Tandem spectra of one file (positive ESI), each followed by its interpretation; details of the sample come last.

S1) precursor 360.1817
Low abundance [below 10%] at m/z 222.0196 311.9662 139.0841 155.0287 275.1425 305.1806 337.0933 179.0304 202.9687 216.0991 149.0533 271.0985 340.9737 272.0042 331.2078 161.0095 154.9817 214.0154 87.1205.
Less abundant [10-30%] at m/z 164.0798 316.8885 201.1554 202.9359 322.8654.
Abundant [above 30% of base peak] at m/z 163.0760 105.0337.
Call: Ion formula C20H26NO5+; adduct and structure open. Observed at 1.4 min.
Fragment ions: 105.0337 = C7H5O+ | 163.0760 = C10H11O2+ | 271.0985 = C16H15O4+

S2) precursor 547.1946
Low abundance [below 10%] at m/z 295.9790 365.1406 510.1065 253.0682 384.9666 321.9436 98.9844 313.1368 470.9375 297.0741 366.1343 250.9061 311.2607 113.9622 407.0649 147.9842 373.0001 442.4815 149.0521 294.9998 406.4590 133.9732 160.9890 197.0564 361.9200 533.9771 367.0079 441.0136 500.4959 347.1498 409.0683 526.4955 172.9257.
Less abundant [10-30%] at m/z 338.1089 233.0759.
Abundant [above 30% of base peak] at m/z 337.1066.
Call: Unassigned. Observed at 3.6 min.

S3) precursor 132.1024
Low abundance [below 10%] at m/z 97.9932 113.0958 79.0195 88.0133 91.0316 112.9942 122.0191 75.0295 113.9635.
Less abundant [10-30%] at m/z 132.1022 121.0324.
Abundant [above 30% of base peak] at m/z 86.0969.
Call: Likely formula C6H13NO2 ([M+H]+, ion C6H14NO2+). Observed at 2.7 min.
Chance of each structure for C6H13NO2 [M+H]+: Leucine, CC(C)CC(N)C(=O)O (13%) | Isoleucine, CCC(C)C(N)C(=O)O (5%) | something else (82%)
Fragment ions: 86.0969 = C5H12N+ | 132.1022 = C6H14NO2+ (precursor)

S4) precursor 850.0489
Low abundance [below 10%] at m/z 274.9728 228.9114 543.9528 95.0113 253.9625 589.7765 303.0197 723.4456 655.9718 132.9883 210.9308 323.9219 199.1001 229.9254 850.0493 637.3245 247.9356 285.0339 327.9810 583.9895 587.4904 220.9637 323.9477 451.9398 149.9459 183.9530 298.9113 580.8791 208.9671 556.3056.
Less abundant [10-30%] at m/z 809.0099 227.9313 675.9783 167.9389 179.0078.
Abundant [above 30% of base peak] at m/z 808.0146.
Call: No annotation. Observed at 2.0 min.

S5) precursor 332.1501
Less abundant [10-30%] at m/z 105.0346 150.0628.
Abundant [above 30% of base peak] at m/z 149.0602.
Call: [M+NH4]+ of C18H18O5: Diethylene glycol dibenzoate, O=C(OCCOCCOC(=O)c1ccccc1)c1ccccc1. Observed at 2.2 min.
Chance of each structure for C18H18O5 [M+NH4]+: Diethylene glycol dibenzoate, O=C(OCCOCCOC(=O)c1ccccc1)c1ccccc1 (97%) | something else (3%)
Fragment ions: 105.0346 = C7H5O+ benzoyl | 149.0602 = C9H9O2+ (piece *CCOC(=O)c1ccccc1)

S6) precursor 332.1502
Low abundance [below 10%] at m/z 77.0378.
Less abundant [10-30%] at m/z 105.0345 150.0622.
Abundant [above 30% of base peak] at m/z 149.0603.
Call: [M+NH4]+ of C18H18O5: Diethylene glycol dibenzoate, O=C(OCCOCCOC(=O)c1ccccc1)c1ccccc1. Observed at 1.2 min.
Chance of each structure for C18H18O5 [M+NH4]+: Diethylene glycol dibenzoate, O=C(OCCOCCOC(=O)c1ccccc1)c1ccccc1 (97%) | something else (3%)
Fragment ions: 105.0345 = C7H5O+ benzoyl | 149.0603 = C9H9O2+ (piece *CCOC(=O)c1ccccc1)

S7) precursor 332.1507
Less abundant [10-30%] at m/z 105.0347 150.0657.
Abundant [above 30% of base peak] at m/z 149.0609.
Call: [M+NH4]+ of C18H18O5: Diethylene glycol dibenzoate, O=C(OCCOCCOC(=O)c1ccccc1)c1ccccc1. Observed at 0.6 min.
Chance of each structure for C18H18O5 [M+NH4]+: Diethylene glycol dibenzoate, O=C(OCCOCCOC(=O)c1ccccc1)c1ccccc1 (97%) | something else (3%)
Fragment ions: 105.0347 = C7H5O+ benzoyl | 149.0609 = C9H9O2+ (piece *CCOC(=O)c1ccccc1)

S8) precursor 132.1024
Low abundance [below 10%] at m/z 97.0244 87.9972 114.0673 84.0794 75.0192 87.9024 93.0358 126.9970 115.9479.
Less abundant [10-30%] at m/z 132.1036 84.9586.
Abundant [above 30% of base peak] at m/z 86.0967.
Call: Likely formula C6H13NO2 ([M+H]+, ion C6H14NO2+). Class: Carboxylic acids and derivatives. Observed at 0.8 min.
Chance of each structure for C6H13NO2 [M+H]+: Leucine, CC(C)CC(N)C(=O)O (14%) | Isoleucine, CCC(C)C(N)C(=O)O (6%) | something else (80%)
Fragment ions: 86.0967 = C5H12N+ | 132.1036 = C6H14NO2+ (precursor)

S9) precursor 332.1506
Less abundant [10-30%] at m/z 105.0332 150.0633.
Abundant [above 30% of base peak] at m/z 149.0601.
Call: [M+NH4]+ of C18H18O5: Diethylene glycol dibenzoate, O=C(OCCOCCOC(=O)c1ccccc1)c1ccccc1. Observed at 1.1 min.
Chance of each structure for C18H18O5 [M+NH4]+: Diethylene glycol dibenzoate, O=C(OCCOCCOC(=O)c1ccccc1)c1ccccc1 (97%) | something else (3%)
Fragment ions: 105.0332 = C7H5O+ benzoyl | 149.0601 = C9H9O2+ (piece *CCOC(=O)c1ccccc1)

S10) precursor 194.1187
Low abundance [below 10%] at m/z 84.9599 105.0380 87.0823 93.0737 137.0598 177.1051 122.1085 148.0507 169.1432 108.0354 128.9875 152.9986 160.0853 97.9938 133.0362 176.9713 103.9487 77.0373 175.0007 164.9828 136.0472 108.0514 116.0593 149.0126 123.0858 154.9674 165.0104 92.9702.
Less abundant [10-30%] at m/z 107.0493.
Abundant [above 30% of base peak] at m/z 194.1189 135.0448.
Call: Ion formula C11H16NO2+; adduct and structure open. Observed at 2.5 min.
Fragment ions: 107.0493 = C7H7O+ | 135.0448 = C8H7O2+ | 137.0598 = C8H9O2+ | 194.1189 = C11H16NO2+ (precursor)

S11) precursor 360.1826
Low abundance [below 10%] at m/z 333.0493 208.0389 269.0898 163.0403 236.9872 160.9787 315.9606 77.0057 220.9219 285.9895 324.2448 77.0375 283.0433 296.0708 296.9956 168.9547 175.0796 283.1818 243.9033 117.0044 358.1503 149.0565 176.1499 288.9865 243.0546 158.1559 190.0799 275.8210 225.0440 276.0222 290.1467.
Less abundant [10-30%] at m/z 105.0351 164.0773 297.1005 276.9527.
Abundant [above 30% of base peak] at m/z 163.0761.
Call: Ion formula C20H26NO5+; adduct and structure open. Observed at 3.7 min.
Fragment ions: 77.0375 = C6H5+ | 163.0403 = C9H7O3+ | 163.0761 = C10H11O2+

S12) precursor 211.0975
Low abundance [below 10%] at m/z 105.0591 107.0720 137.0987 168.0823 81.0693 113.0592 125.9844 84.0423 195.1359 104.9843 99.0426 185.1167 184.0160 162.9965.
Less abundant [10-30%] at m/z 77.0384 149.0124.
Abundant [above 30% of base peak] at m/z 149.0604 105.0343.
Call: Likely formula C11H14O4 ([M+H]+, ion C11H15O4+). Observed at 3.3 min.
Chance of each structure for C11H14O4 [M+H]+: 2-(2-Hydroxyethoxy)ethyl benzoate, O=C(OCCOCCO)c1ccccc1 (46%) | 2-(methoxymethoxy)ethyl benzoate, COCOCCOC(=O)c1ccccc1 (7%) | something else (47%)
Fragment ions: 77.0384 = C6H5+ | 81.0693 = C6H9+ | 105.0343 = C7H5O+ | 113.0592 = C6H9O2+ | 149.0604 = C9H9O2+

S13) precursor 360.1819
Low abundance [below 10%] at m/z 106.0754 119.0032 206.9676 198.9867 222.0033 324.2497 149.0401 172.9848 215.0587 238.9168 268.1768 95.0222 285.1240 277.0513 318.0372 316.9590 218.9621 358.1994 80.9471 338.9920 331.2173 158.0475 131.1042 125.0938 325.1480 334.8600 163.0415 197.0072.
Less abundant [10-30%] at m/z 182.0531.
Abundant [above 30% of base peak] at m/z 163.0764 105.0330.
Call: Ion formula C20H26NO5+; adduct and structure open. Observed at 3.7 min.
Fragment ions: 105.0330 = C7H5O+ | 163.0764 = C10H11O2+

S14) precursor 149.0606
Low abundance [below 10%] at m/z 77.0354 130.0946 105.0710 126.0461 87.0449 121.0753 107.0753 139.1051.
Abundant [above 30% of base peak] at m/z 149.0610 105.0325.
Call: Likely formula C9H8O2 ([M+H]+, ion C9H9O2+). Observed at 3.8 min.
Chance of each structure for C9H8O2 [M+H]+: Cinnamic acid, O=C(O)C=Cc1ccccc1 (28%) | Vinyl benzoate, C=COC(=O)c1ccccc1 (11%) | something else (61%)
Fragment ions: 105.0325 = C7H5O+ | 105.0710 = C8H9+ | 149.0610 = C9H9O2+ (precursor)

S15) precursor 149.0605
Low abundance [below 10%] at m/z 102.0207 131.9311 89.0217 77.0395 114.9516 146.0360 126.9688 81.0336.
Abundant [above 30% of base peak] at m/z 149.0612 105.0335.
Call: Ion formula C9H9O2+; adduct and structure open. Observed at 3.3 min.
Chance of each structure: Cinnamic acid, O=C(O)C=Cc1ccccc1 as [M+H]+ (11%) | Vinyl benzoate, C=COC(=O)c1ccccc1 as [M+H]+ (8%) | 2-Hydroxyethyl benzoate, O=C(OCCO)c1ccccc1 as [M+H-H2O]+ (5%) | 2-phenyl-1,3-dioxolan-2-ol, OC1(c2ccccc2)OCCO1 as [M+H-H2O]+ (3%) | something else (73%)
Fragment ions: 77.0395 = C6H5+ | 105.0335 = C7H5O+ | 149.0612 = C9H9O2+ (precursor)

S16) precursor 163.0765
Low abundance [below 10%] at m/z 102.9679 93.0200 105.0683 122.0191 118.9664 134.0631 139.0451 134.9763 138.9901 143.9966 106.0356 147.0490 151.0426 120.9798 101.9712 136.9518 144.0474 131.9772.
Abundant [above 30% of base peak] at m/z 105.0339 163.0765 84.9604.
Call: Ion formula C10H11O2+; adduct and structure open. Observed at 1.5 min.
Chance of each structure for C10H12O3 [M+H-H2O]+: 2-hydroxypropyl benzoate, CC(O)COC(=O)c1ccccc1 (6%) | 3-hydroxypropyl benzoate, O=C(OCCCO)c1ccccc1 (4%) | something else (90%)
Fragment ions: 105.0339 = C7H5O+ | 163.0765 = C10H11O2+ (precursor)

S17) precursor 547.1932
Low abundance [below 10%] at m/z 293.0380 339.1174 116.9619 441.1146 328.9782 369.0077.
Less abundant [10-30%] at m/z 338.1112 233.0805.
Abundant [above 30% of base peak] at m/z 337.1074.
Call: No confident match or formula. Observed at 2.6 min.

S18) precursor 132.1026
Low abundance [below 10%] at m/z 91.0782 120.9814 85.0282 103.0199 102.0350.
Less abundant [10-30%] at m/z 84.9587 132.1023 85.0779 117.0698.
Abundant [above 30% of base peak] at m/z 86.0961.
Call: Likely formula C6H13NO2 ([M+H]+, ion C6H14NO2+). Observed at 0.7 min.
Chance of each structure for C6H13NO2 [M+H]+: Isoleucine, CCC(C)C(N)C(=O)O (13%) | Leucine, CC(C)CC(N)C(=O)O (5%) | something else (82%)
Fragment ions: 86.0961 = C5H12N+ | 132.1023 = C6H14NO2+ (precursor)

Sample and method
Instrument: maXis
Study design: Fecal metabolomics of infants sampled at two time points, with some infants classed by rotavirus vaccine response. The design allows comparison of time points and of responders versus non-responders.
This injection: run type: blank
Project: CMI - UVA Fecal Metabolomics 10.11.2018
Tags: CMI, GNPS, Fecal, Metabolomics
